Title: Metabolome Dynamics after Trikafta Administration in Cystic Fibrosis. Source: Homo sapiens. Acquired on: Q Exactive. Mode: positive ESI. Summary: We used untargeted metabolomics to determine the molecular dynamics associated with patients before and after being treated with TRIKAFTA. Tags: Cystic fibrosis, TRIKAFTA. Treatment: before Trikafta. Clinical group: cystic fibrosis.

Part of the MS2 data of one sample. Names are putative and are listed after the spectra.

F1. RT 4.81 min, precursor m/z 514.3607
54.0437,2 74.9764,4 86.0964,100 [C5H12N+] 143.1181,18 [C7H15N2O+] 171.1131,6 [C8H15N2O2+]
184.9715,3 212.8305,4 227.1747,4 231.1699,7 [C11H23N2O3+] 239.1751,5 [C13H23N2O2+]
255.8639,4 262.1011,4 268.9148,3 284.1959,24 [C14H26N3O3+] 364.2094,3
397.2796,6 [C20H37N4O4+]
F2. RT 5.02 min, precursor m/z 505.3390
86.0964,100 [C5H12N+] 120.0808,78 [C8H10N+] 233.1658,26 [C14H21N2O+] 245.1859,36 [C12H25N2O3+] 261.1591,35 [C15H21N2O2+]
374.2462,8
F3. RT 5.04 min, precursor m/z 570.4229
70.0651,5 [C4H8N+] 72.0808,16 [C4H10N+] 77.9638,3 86.0964,100 [C5H12N+] 88.9504,3
129.8333,3 185.1649,8 [C10H21N2O+] 199.1798,23 [C11H23N2O+] 213.1599,12 [C11H21N2O2+] 227.1749,31 [C12H23N2O2+]
231.1700,4 [C11H23N2O3+] 340.2591,23 [C18H34N3O3+] 344.2572,4 411.3322,4 [C22H43N4O3+] 439.3274,9 [C23H43N4O4+]
F4. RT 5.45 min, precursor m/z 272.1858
55.0546,5 [C4H7+] 57.0701,54 [C4H9+] 67.0544,17 [C5H7+] 69.0701,6 [C5H9+] 76.0393,48 [C2H6NO2+]
81.0699,54 [C6H9+] 85.0648,38 [C5H9O+] 95.0855,100 [C7H11+] 109.1012,28 [C8H13+] 132.8717,4
151.1480,49 [C11H19+] 161.1325,9 [C12H17+] 179.1424,21 [C12H19O+ loss of C2H7NO3] 197.1538,18 [C12H21O2+ loss of C2H5NO2] 215.1642,29 [C12H23O3+ loss of C2H3NO]
226.1795,8 [C13H24NO2+ loss of CH2O2] 254.1744,10 [C14H24NO3+ loss of H2O] 272.1856,28 [precursor]
F5. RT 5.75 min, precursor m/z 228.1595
57.0701,42 [C4H9+] 69.0699,6 [C5H9+] 81.0703,7 [C6H9+] 85.0883,7 86.0963,31 [C5H12N+]
108.9332,6 118.9676,9 119.9749,8 141.0912,15 [C8H13O2+ loss of C4H9NO] 154.0859,22 [C8H12NO2+ loss of C4H10O]
163.9644,9 172.0966,16 [C8H14NO3+ loss of C4H8] 182.1550,8 228.1590,100 [precursor]
F6. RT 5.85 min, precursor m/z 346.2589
55.0545,21 [C4H7+] 57.0701,47 [C4H9+] 67.0543,31 [C5H7+] 69.0699,37 [C5H9+] 76.0393,100 [C2H6NO2+]
81.0699,42 [C6H9+] 83.0855,22 [C6H11+] 85.1012,17 [C6H13+] 91.0543,12 95.0855,41 [C7H11+]
97.1012,15 [C7H13+] 109.1014,28 [C8H13+] 133.1010,13 217.1955,23 235.2058,18 [C16H27O+]
271.2265,44 310.2375,32 328.2479,28 [C18H34NO4+ loss of H2O]
F7. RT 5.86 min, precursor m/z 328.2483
55.0545,17 [C4H7+] 57.0701,55 [C4H9+] 67.0543,25 [C5H7+] 69.0699,25 [C5H9+] 76.0393,100 [C2H6NO2+]
81.0700,34 [C6H9+] 83.0854,20 [C6H11+] 85.1011,21 [C6H13+] 95.0856,38 [C7H11+] 97.1012,15 [C7H13+]
99.0441,16 109.1011,17 [C8H13+] 113.0960,14 [C7H13O+] 127.1116,22 [C8H15O+] 235.2042,12
271.2269,54 310.2385,20 328.2492,37 [precursor]
F8. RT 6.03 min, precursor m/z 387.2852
56.0589,4 57.0037,3 57.0336,6 [C3H5O+] 76.0392,8 [C2H6NO2+] 79.0541,5 [C6H7+]
93.0697,5 [C7H9+] 95.0855,12 [C7H11+] 97.1014,6 [C7H13+] 105.0699,100 [C8H9+] 121.0647,9 [C8H9O+]
189.1120,7 [C9H17O4+] 228.1226,11 [C11H18NO4+] 249.1837,5 283.8494,5 324.2167,17 [C18H30NO4+ loss of C2H9NO]
342.2269,10 [C18H32NO5+ loss of C2H7N]
F9. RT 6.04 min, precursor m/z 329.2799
57.0702,3 84.0808,100 [C5H10N+] 129.1022,2 [C6H13N2O+] 130.0863,9 [C6H12NO2+] 147.1123,4 [C6H15N2O2+]
266.2473,11 [C17H32NO+ loss of CH5NO2] 329.2794,26 [precursor]
F10. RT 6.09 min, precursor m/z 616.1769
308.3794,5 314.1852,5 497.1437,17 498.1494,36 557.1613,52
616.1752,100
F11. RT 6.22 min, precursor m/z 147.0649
61.0286,5 [C2H5O2+ loss of C4H6O2] 64.9273,11 69.0336,100 [C4H5O+ loss of C2H6O3] 71.0490,5 [C4H7O+ loss of C2H4O3] 83.0491,9 [C5H7O+ loss of CH2O2 + H2O]
85.0284,24 [C4H5O2+ loss of C2H6O2] 103.1417,5 114.9408,4 123.9643,19 147.0648,6 [precursor]
F12. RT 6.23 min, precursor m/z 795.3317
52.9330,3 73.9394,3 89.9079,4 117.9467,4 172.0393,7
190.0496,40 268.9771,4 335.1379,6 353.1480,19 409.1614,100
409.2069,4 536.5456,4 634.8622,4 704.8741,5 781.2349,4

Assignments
F1 (514.3607): Likely formula C25H47N5O6 ([M+H]+, ion C25H48N5O6+).
F2 (505.3390): Likely formula C27H44N4O5 ([M+H]+, ion C27H45N4O5+). Likely class: Polypeptides.
F3 (570.4229): Likely formula C29H55N5O6 ([M+H]+, ion C29H56N5O6+). Likely class: Carboxylic acids and derivatives.
F4 (272.1858): Likely formula C14H25NO4 ([M+H]+, ion C14H26NO4+).
F5 (228.1595): Ion formula C12H22NO3+; adduct and structure open.
F6 (346.2589): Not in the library, but it fragments like 3-hydroxyhexadecanoyl glycine (CCCCCCCCCCCCCC(O)CC(=O)NCC(=O)O) offset by +15.9949 = +O. So [M+H]+ of C18H35NO5. The scaffold is a hypothesis.
F7 (328.2483): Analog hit: Gly-C14:0 | CCCCCCCCCCCCCC(=O)NCC(=O)O | [M+H]+ | delta +42.0106 | +C2H2O. Likely C18H33NO4, observed as [M+H]+. The formula is firmer than the structure. Co-elutes with F6, which gives this ion as a fragment: possibly formed in the source.
F8 (387.2852): Level 4: C20H38N2O5 | [M+H]+.
F9 (329.2799): [M+H]+ of Lauroyl Lysine (C18H36N2O3); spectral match. CCCCCCCCCCCC(=O)NCCCCC(N)C(=O)O The spectrum does not separate it from Lys-C12:0.
F10 (616.1769): Unknown.
F11 (147.0649): Ion formula C6H11O4+; adduct and structure open.
Possible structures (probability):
  Arabino-2-deoxyhexose, OCC1OC(O)CC(O)C1O as [M+H-H2O]+ 0.21
  Isosorbide, OC1COC2C(O)COC12 as [M+H]+ 0.19
  2-[(1R)-1,2-dihydroxyethyl]oxolane-3,4-diol, OCC(O)C1OCC(O)C1O as [M+H-H2O]+ 0.13
  1,5-anhydro-glucitol, OCC1OCC(O)C(O)C1O as [M+H-H2O]+ 0.10
  2-deoxyglucose, O=CCC(O)C(O)C(O)CO as [M+H-H2O]+ 0.03
  not listed 0.34
F12 (795.3317): Unassigned.
